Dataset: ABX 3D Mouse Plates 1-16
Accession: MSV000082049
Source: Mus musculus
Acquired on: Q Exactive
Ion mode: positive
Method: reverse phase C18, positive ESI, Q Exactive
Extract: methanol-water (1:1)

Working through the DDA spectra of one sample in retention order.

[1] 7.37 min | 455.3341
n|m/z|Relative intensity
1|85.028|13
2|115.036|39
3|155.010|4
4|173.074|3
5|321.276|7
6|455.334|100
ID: Ion C24H48NaO6+, likely [M+Na]+ of C24H48O6; structure open. Likely class: Fatty Acyls.
Fragment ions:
- 85.028 C4H5O2+
- 115.036 C3H8NaO3+
- 321.276 C19H38NaO2+
- 455.334 C24H48NaO6+ precursor

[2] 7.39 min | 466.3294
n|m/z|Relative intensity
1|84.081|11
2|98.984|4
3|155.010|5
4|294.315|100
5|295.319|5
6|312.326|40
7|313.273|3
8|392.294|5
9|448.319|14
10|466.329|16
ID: Ion C23H49NO6P+, likely [M+H]+ of C23H48NO6P; structure open. Likely class: Glycerophospholipids.
Fragment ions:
- 84.081 C5H10N+
- 155.010 C3H8O5P+
- 294.315 C20H40N+
- 312.326 C20H42NO+
- 392.294 C20H43NO4P+ loss of C3H6O2
- 448.319 C23H47NO5P+ loss of H2O
- 466.329 C23H49NO6P+ precursor

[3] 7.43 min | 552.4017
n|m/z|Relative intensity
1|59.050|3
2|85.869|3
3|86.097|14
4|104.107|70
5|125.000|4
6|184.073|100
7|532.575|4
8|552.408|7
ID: Lipid: LPC 20:0 (C28H58NO7P, [M+H]+). The spectrum gives chain length, not branching or attachment site.
Fragment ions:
- 86.097 C5H12N+
- 104.107 C5H14NO+
- 125.000 C2H6O4P+
- 184.073 C5H15NO4P+
- 552.408 C28H59NO7P+ precursor

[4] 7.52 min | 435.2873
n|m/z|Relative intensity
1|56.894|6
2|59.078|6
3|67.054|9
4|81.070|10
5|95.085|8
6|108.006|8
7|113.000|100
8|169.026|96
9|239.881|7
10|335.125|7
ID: Ion C22H44O6P+, likely [M+H]+ of C22H43O6P; structure open.
Fragment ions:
- 67.054 C5H7+
- 81.070 C6H9+
- 95.085 C7H11+
- 113.000 CH6O4P+
- 169.026 C4H10O5P+
Possible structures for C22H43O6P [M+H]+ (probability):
- 0.15 CCCCCCCCC=CCCCCCCC=COCC(O)COP(=O)(O)OC (in silico)
- 0.85 something else

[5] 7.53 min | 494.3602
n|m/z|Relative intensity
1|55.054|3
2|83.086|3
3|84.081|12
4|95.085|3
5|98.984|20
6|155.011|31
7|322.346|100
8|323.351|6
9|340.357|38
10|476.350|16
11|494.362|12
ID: [M+H]+ of C25H52NO6P. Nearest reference: LPE O-20:1; the fit is partial. (ether lysophosphatidylethanolamine).
Fragment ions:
- 84.081 C5H10N+
- 155.011 C3H8O5P+
- 322.346 C22H44N+
- 340.357 C22H46NO+
- 494.362 C25H53NO6P+ precursor
